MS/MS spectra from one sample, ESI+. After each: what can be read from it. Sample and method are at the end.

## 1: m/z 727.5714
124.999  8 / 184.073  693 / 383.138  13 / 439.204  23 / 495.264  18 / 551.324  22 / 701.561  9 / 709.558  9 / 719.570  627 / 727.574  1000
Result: Level 3: SM 36:3;O2 | C41H79N2O6P | [M+H]+. Elutes at 5.7 min.
Peak formulas, by exact mass: 727.574 = C41H80N2O6P+ precursor; 184.073 = C5H15NO4P+

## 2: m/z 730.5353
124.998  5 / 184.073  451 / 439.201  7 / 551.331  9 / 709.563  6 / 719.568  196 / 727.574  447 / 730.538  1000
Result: Fragments are those of a phosphatidylcholine. Mass fits PC 32:2, C40H76NO8P, as [M+H]+. Elutes at 5.7 min.
Peak formulas, by exact mass: 730.538 = C40H77NO8P+ precursor; 184.073 = C5H15NO4P+

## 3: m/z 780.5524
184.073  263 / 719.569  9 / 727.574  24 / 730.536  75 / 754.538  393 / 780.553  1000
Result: Level 3: PC 36:5 | C44H78NO8P | [M+H]+. Elutes at 5.7 min.
Peak formulas, by exact mass: 780.553 = C44H79NO8P+ precursor; 754.538 = C42H77NO8P+ (C2H2 lost); 730.536 = C40H77NO8P+ (C4H2 lost); 184.073 = C5H15NO4P+

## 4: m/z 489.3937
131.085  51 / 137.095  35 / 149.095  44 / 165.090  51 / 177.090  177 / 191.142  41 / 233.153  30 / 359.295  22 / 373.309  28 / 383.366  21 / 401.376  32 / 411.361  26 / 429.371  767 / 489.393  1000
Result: Ion formula C31H53O4+; adduct and structure open. (p = 0.98). Elutes at 5.8 min.
Peak formulas, by exact mass: 489.393 = C31H53O4+ precursor; 429.371 = C29H49O2+ (C2H4O2 lost); 401.376 = C28H49O+ (C3H4O3 lost); 191.142 = C13H19O+; 177.090 = C11H13O2+; 165.090 = C10H13O2+; 149.095 = C10H13O+; 137.095 = C9H13O+; 131.085 = C10H11+

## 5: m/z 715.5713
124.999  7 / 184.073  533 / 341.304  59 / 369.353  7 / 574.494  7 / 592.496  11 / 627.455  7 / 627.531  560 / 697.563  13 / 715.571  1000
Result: sphingomyelin; SM 35:2;O2; C40H79N2O6P; [M+H]+. Elutes at 5.8 min.
Peak formulas, by exact mass: 715.571 = C40H80N2O6P+ precursor; 341.304 = C21H41O3+; 184.073 = C5H15NO4P+

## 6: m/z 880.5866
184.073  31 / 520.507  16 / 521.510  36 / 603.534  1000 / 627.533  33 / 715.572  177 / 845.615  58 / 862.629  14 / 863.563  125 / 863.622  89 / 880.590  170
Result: Fragments are those of a phosphatidylinositol. Mass fits PI 36:2, C45H83O13P, as [M+NH4]+. Elutes at 5.8 min.
Peak formulas, by exact mass: 880.590 = C45H87NO13P+ precursor; 863.563 = C45H84O13P+ (NH3 lost); 715.572 = C41H79O9+; 603.534 = C39H71O4+

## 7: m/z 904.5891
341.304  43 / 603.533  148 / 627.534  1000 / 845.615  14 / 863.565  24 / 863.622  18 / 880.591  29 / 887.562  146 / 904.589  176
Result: Fragments are those of a phosphatidylinositol. Mass fits PI 38:4, C47H83O13P, as [M+NH4]+. Elutes at 5.9 min.
Peak formulas, by exact mass: 904.589 = C47H87NO13P+ precursor; 887.562 = C47H84O13P+ (NH3 lost); 627.534 = C41H71O4+; 603.533 = C39H71O4+; 341.304 = C21H41O3+

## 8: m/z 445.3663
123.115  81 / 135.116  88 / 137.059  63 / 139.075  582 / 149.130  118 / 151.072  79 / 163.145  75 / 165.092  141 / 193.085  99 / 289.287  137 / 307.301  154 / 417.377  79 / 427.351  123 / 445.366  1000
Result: Ion formula C29H49O3+; adduct and structure open. (p = 0.98). Elutes at 5.9 min.
Peak formulas, by exact mass: 445.366 = C29H49O3+ precursor; 307.301 = C21H39O+; 289.287 = C21H37+; 193.085 = C11H13O3+; 139.075 = C8H11O2+; 137.059 = C8H9O2+; 135.116 = C10H15+

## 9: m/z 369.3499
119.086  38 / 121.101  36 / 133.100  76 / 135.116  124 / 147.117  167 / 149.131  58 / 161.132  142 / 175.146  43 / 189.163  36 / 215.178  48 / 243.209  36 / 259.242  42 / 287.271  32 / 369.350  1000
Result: Ion formula C27H45+; adduct and structure open. Likely class: Steroids and steroid derivatives. (p = 1.00). Elutes at 6.1 min.
Peak formulas, by exact mass: 369.350 = C27H45+ precursor; 287.271 = C21H35+ (C6H10 lost); 259.242 = C19H31+; 243.209 = C18H27+; 215.178 = C16H23+; 189.163 = C14H21+; 161.132 = C12H17+; 147.117 = C11H15+; 135.116 = C10H15+; 133.100 = C10H13+; 121.101 = C9H13+; 119.086 = C9H11+

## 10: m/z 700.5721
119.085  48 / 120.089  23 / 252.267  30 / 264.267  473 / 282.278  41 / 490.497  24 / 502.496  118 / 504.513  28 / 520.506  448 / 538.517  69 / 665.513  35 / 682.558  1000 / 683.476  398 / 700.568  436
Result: Level 3: HexCer 18:1;O2/16:0 | C40H77NO8 | [M+H]+. Elutes at 6.2 min.
Peak formulas, by exact mass: 700.568 = C40H78NO8+ precursor; 682.558 = C40H76NO7+ (H2O lost); 538.517 = C34H68NO3+; 520.506 = C34H66NO2+; 502.496 = C34H64NO+; 282.278 = C18H36NO+; 264.267 = C18H34N+; 119.085 = C9H11+

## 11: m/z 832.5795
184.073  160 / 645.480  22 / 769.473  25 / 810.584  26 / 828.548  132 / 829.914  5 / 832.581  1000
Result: Lipid: PC 40:7 (C48H82NO8P, [M+H]+). Sum composition; the individual chains are not resolved. Elutes at 6.3 min.
Peak formulas, by exact mass: 832.581 = C48H83NO8P+ precursor; 645.480 = C36H70O7P+; 184.073 = C5H15NO4P+

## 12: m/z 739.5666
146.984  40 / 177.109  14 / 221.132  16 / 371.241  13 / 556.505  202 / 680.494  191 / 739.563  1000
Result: No confident match or formula. Elutes at 6.3 min.

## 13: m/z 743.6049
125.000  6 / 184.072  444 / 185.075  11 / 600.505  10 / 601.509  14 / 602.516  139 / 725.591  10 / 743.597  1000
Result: sphingomyelin; SM 37:2;O2; C42H83N2O6P; [M+H]+. Elutes at 6.5 min.
Peak formulas, by exact mass: 743.597 = C42H84N2O6P+ precursor; 184.072 = C5H15NO4P+

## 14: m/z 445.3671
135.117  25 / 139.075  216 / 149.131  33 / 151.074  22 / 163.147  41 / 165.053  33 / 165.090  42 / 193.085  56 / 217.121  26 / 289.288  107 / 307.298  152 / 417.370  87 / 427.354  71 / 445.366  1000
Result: Ion formula C29H49O3+; adduct and structure open. (p = 0.98). Elutes at 6.8 min.
Peak formulas, by exact mass: 445.366 = C29H49O3+ precursor; 427.354 = C29H47O2+ (H2O lost); 417.370 = C28H49O2+ (CO lost); 307.298 = C21H39O+; 289.288 = C21H37+; 217.121 = C14H17O2+; 193.085 = C11H13O3+; 165.090 = C10H13O2+; 165.053 = C9H9O3+; 163.147 = C12H19+; 151.074 = C9H11O2+; 139.075 = C8H11O2+; 135.117 = C10H15+

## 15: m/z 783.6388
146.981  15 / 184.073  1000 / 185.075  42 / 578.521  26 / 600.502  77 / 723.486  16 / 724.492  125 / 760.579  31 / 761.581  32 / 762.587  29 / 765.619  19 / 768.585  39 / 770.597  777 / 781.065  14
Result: [M+H]+ of SM 40:3;O2, C45H87N2O6P (rule-based lipid annotation). Sum composition; the individual chains are not resolved. Elutes at 6.9 min.
Peak formulas, by exact mass: 184.073 = C5H15NO4P+

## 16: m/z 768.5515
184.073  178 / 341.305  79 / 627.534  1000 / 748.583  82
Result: Ion formula C43H79NO8P+; adduct and structure open. Likely class: Glycerophospholipids. (p = 0.99). Elutes at 7.1 min.
Peak formulas, by exact mass: 627.534 = C41H71O4+; 341.305 = C21H41O3+; 184.073 = C5H15NO4P+

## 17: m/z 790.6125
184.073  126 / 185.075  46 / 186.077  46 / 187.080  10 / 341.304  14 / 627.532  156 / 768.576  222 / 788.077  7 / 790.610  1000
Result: Unknown. Elutes at 7.1 min.

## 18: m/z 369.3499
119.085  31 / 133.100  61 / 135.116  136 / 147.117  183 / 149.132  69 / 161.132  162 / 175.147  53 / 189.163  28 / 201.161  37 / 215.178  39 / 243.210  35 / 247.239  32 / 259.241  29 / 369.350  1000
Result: Ion formula C27H45+; adduct and structure open. Likely class: Steroids and steroid derivatives. (p = 1.00). Elutes at 7.1 min.
Peak formulas, by exact mass: 369.350 = C27H45+ precursor; 259.241 = C19H31+; 243.210 = C18H27+; 215.178 = C16H23+; 189.163 = C14H21+; 175.147 = C13H19+; 161.132 = C12H17+; 149.132 = C11H17+; 147.117 = C11H15+; 135.116 = C10H15+; 133.100 = C10H13+; 119.085 = C9H11+

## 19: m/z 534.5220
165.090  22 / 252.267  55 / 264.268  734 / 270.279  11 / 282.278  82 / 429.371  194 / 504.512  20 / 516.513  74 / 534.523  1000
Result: Ion formula C35H68NO2+; adduct and structure open. Likely class: Sphingolipids. (p = 1.00). Elutes at 7.2 min.
Peak formulas, by exact mass: 534.523 = C35H68NO2+ precursor; 516.513 = C35H66NO+ (H2O lost); 282.278 = C18H36NO+; 264.268 = C18H34N+; 252.267 = C17H34N+

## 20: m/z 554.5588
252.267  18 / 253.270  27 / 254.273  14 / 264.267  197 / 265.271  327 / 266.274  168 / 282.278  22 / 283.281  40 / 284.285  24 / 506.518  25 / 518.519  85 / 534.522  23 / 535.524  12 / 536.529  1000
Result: Unassigned. Elutes at 7.2 min.

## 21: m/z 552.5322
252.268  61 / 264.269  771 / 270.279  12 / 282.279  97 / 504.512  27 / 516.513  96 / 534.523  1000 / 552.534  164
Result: ceramide; Cer 18:1;O2/17:0; C35H69NO3; [M+H]+. Elutes at 7.3 min.
Peak formulas, by exact mass: 552.534 = C35H70NO3+ precursor; 534.523 = C35H68NO2+ (H2O lost); 516.513 = C35H66NO+ (2 H2O lost); 282.279 = C18H36NO+; 264.269 = C18H34N+; 252.268 = C17H34N+

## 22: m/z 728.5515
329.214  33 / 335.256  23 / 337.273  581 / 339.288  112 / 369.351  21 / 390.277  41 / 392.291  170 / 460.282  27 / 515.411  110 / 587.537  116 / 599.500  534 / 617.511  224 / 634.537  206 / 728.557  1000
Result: C41H79NO7P+; most likely C41H78NO7P as [M+H]+. No structure assigned. Likely class: Glycerophospholipids. (p = 0.99). Elutes at 7.4 min.
Peak formulas, by exact mass: 728.557 = C41H79NO7P+ precursor; 599.500 = C39H67O4+; 587.537 = C39H71O3+; 460.282 = C23H43NO6P+; 392.291 = C20H43NO4P+; 339.288 = C21H39O3+; 337.273 = C21H37O3+; 335.256 = C21H35O3+

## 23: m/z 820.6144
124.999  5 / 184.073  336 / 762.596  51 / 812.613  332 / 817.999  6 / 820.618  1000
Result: [M+H]+ of PC O-40:6, C48H86NO7P (rule-based lipid annotation). Only the total of carbons and double bonds is known. Elutes at 7.4 min.
Peak formulas, by exact mass: 820.618 = C48H87NO7P+ precursor; 184.073 = C5H15NO4P+

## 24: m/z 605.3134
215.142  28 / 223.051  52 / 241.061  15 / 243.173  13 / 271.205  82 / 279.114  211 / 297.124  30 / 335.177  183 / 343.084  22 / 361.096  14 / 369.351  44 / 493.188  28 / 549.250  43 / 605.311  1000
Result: Formula C33H50O6P2, ion [M+H]+. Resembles Bis (2,4-di-tert-butylphenyl) pentaerythritol diphosphite (CC(C)(C)c1ccc(OP2OCC3(CO2)COP(Oc2ccc(C(C)(C)C)cc2C(C)(C)C)OC3)c(C(C)(C)C)c1) but not peak for peak; possibly an isomer. Elutes at 7.4 min.
Peak formulas, by exact mass: 605.311 = C33H51O6P2+ precursor; 335.177 = C19H28O3P+; 279.114 = C15H20O3P+; 271.205 = C19H27O+; 243.173 = C17H23O+; 223.051 = C11H12O3P+; 215.142 = C15H19O+

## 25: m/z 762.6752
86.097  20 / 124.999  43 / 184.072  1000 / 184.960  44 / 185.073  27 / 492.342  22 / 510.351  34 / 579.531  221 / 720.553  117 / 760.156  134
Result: No annotation. Elutes at 7.5 min.

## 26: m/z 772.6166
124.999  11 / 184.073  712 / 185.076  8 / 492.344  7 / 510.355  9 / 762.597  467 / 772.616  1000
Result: [M+H]+ of PC O-36:2, C44H86NO7P (rule-based lipid annotation). Elutes at 7.5 min.
Peak formulas, by exact mass: 772.616 = C44H87NO7P+ precursor; 184.073 = C5H15NO4P+

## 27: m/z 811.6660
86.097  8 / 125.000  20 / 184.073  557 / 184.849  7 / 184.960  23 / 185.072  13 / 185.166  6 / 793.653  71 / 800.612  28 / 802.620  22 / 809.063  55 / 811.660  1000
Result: Level 3: SM 42:3;O2 | C47H91N2O6P | [M+H]+. Elutes at 7.5 min.
Peak formulas, by exact mass: 811.660 = C47H92N2O6P+ precursor; 793.653 = C47H90N2O5P+ (H2O lost); 184.073 = C5H15NO4P+

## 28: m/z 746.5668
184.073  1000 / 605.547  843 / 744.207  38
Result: Ion formula C41H81NO8P+; adduct and structure open. Likely class: Glycerophospholipids. (p = 0.98). Elutes at 7.5 min.
Peak formulas, by exact mass: 605.547 = C39H73O4+; 184.073 = C5H15NO4P+

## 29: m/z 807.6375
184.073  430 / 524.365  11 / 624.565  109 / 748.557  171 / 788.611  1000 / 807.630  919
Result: Unassigned. Elutes at 7.5 min.

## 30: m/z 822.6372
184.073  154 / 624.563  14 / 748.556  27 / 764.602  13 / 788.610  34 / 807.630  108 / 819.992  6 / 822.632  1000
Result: Lipid: PC O-40:5 (C48H88NO7P, [M+H]+). Elutes at 7.6 min.
Peak formulas, by exact mass: 822.632 = C48H89NO7P+ precursor; 788.610 = C48H85O6P+•; 184.073 = C5H15NO4P+

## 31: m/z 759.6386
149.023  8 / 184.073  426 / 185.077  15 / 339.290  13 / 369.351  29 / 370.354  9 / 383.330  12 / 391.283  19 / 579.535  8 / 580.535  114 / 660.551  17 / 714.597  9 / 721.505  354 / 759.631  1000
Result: Fragments are those of a sphingomyelin. Mass fits SM 38:1;O2, C43H87N2O6P, as [M+H]+. Elutes at 7.6 min.
Peak formulas, by exact mass: 759.631 = C43H88N2O6P+ precursor; 369.351 = C27H45+; 184.073 = C5H15NO4P+

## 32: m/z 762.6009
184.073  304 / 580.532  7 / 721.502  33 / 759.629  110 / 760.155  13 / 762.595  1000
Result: [M+H]+ of PC 34:0, C42H84NO8P (rule-based lipid annotation). Only the total of carbons and double bonds is known. Elutes at 7.6 min.
Peak formulas, by exact mass: 762.595 = C42H85NO8P+ precursor; 184.073 = C5H15NO4P+

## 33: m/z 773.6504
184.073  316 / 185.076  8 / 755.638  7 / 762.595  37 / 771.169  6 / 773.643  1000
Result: [M+H]+ of SM 39:1;O2, C44H89N2O6P (rule-based lipid annotation). Elutes at 7.6 min.
Peak formulas, by exact mass: 773.643 = C44H90N2O6P+ precursor; 184.073 = C5H15NO4P+

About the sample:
Organism or sample type: Homo sapiens
Material: plasma
Study: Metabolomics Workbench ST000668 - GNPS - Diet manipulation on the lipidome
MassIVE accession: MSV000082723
